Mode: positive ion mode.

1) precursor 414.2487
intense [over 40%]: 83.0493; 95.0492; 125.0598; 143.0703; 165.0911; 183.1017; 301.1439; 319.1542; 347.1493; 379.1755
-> Composition C21H36NO7+; not identified further. Retention time: 7.0 min.
Annotated peaks: 83.0493 C5H7O+ | 95.0492 C6H7O+ | 125.0598 C7H9O2+ | 143.0703 C7H11O3+ | 165.0911 C10H13O2+ | 183.1017 C10H15O3+ | 301.1439 C18H21O4+ | 319.1542 C18H23O5+ (loss of C3H13NO2)

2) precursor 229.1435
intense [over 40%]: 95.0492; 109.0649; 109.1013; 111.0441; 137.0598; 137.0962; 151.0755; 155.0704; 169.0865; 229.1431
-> Composition C12H21O4+; not identified further. Retention time: 7.0 min.
Annotated peaks: 95.0492 C6H7O+ | 109.0649 C7H9O+ | 109.1013 C8H13+ | 111.0441 C6H7O2+ | 137.0962 C9H13O+ (loss of C3H8O3) | 151.0755 C9H11O2+ (loss of C3H10O2) | 155.0704 C8H11O3+ (loss of C4H10O) | 169.0865 C9H13O3+ (loss of C3H8O) | 229.1431 precursor

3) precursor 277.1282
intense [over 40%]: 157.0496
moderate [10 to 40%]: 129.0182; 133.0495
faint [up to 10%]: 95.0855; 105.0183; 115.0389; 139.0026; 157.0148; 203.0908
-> [M+H]+ of Triethyl citrate (C12H20O7); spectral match. CCOC(=O)CC(O)(CC(=O)OCC)C(=O)OCC. Compound class: Carboxylic acids and derivatives. Retention time: 7.0 min.
Annotated peaks: 105.0183 C3H5O4+ | 115.0389 C5H7O3+ | 129.0182 C5H5O4+ | 133.0495 C5H9O4+ | 157.0496 C7H9O4+ | 203.0908 C9H15O5+ (loss of C3H6O2)

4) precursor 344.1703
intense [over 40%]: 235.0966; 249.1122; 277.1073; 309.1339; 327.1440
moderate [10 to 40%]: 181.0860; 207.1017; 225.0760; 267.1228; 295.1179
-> C16H26NO7+; most likely C16H22O7 as [M+NH4]+. No structure assigned. Retention time: 7.0 min.
Annotated peaks: 181.0860 C10H13O3+ | 207.1017 C12H15O3+ | 225.0760 C11H13O5+ | 235.0966 C13H15O4+ | 249.1122 C14H17O4+ (loss of C2H9NO3) | 267.1228 C14H19O5+ (loss of C2H7NO2) | 277.1073 C15H17O5+ (loss of CH9NO2) | 295.1179 C15H19O6+ (loss of CH7NO) | 309.1339 C16H21O6+ (loss of H2O + NH3) | 327.1440 C16H23O7+ (loss of NH3)

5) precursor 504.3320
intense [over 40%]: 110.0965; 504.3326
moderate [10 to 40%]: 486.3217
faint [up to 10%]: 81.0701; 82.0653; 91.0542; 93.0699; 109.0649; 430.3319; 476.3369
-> Composition C29H46NO6+; not identified further. Retention time: 7.0 min.
Annotated peaks: 93.0699 C7H9+ | 110.0965 C7H12N+ | 430.3319 C27H44NO3+ (loss of C2H2O3) | 486.3217 C29H44NO5+ (loss of H2O) | 504.3326 precursor

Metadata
Instrument: Q Exactive
Study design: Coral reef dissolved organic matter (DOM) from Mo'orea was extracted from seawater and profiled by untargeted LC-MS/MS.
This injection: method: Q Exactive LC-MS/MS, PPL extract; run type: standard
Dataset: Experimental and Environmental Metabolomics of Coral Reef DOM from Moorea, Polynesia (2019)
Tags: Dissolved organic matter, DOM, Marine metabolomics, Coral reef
